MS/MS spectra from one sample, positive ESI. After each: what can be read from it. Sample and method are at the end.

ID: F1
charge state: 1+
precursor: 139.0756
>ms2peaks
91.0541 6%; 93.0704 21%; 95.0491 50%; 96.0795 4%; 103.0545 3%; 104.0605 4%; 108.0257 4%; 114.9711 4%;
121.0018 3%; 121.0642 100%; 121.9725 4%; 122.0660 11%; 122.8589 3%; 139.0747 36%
Ion C8H11O2+, likely [M+H]+ of C8H10O2; structure open. It comes off at 2.9 min.
Annotated peaks: 91.0541: C7H7+ loss of CH4O2; 93.0704: C7H9+ loss of CH2O2; 95.0491: C6H7O+ loss of C2H4O; 121.0642: C8H9O+ loss of H2O; 139.0747: C8H11O2+ (precursor)

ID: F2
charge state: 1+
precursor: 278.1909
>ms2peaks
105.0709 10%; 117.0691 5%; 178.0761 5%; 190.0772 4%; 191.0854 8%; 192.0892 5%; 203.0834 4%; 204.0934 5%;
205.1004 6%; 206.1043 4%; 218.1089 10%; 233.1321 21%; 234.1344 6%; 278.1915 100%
Composition C20H24N+; not identified further. Class: Dibenzocycloheptenes. It comes off at 4.2 min.
Annotated peaks: 105.0709: C8H9+ loss of C12H15N; 117.0691: C9H9+ loss of C11H15N; 191.0854: C15H11+ loss of C5H13N; 205.1004: C16H13+ loss of C4H11N; 233.1321: C18H17+ loss of C2H7N; 278.1915: C20H24N+ (precursor)

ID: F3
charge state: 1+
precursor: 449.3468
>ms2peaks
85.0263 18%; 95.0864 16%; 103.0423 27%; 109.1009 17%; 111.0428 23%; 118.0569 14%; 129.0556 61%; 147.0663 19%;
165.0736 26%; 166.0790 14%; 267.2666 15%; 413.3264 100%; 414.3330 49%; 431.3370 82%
Ion formula probably C24H49O7+. This ion alone may not settle the call. It comes off at 7.3 min.
Annotated peaks: 95.0864: C7H11+; 109.1009: C8H13+; 111.0428: C6H7O2+; 129.0556: C6H9O3+; 147.0663: C6H11O4+; 267.2666: C18H35O+ loss of C6H14O6; 413.3264: C24H45O5+ loss of 2 H2O; 431.3370: C24H47O6+ loss of H2O

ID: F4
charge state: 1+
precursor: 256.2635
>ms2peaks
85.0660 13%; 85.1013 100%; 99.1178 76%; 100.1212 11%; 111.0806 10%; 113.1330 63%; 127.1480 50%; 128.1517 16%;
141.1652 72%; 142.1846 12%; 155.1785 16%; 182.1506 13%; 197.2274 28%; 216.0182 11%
Composition C16H34NO+; not identified further. It comes off at 7.6 min.
Annotated peaks: 85.0660: C5H9O+ loss of C11H25N; 85.1013: C6H13+ loss of C10H21NO; 99.1178: C7H15+ loss of C9H19NO; 111.0806: C7H11O+ loss of C9H23N; 113.1330: C8H17+ loss of C8H17NO; 127.1480: C9H19+ loss of C7H15NO; 155.1785: C11H23+ loss of C5H11NO; 197.2274: C14H29+ loss of C2H5NO

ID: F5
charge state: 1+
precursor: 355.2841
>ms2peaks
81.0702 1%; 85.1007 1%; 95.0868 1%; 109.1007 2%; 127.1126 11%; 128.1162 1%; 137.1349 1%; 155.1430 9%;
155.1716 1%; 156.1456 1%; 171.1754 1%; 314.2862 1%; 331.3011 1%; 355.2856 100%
Composition C21H39O4+; not identified further. Class: Glycerolipids. Possibly formed in the source. It comes off at 7.8 min.
Annotated peaks: 81.0702: C6H9+; 85.1007: C6H13+; 95.0868: C7H11+; 109.1007: C8H13+; 127.1126: C8H15O+; 155.1430: C10H19O+; 171.1754: C11H23O+ loss of C10H16O3; 355.2856: C21H39O4+ (precursor)

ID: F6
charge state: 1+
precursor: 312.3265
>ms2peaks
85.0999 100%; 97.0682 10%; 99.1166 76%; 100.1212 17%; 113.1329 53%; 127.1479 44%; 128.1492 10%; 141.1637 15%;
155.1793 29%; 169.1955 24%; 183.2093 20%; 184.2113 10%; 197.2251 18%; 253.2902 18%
Composition C20H42NO+; not identified further. It comes off at 8.9 min.
Annotated peaks: 85.0999: C6H13+; 99.1166: C7H15+; 113.1329: C8H17+ loss of C12H25NO; 127.1479: C9H19+ loss of C11H23NO; 141.1637: C10H21+ loss of C10H21NO; 155.1793: C11H23+ loss of C9H19NO; 169.1955: C12H25+ loss of C8H17NO; 183.2093: C13H27+ loss of C7H15NO; 197.2251: C14H29+ loss of C6H13NO; 253.2902: C18H37+ loss of C2H5NO

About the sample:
Species named by the depositors: Homo sapiens
Acquired on: maXis
Material: personal beauty product
Method: UPLC-Q-TOF maXis positive mode
Data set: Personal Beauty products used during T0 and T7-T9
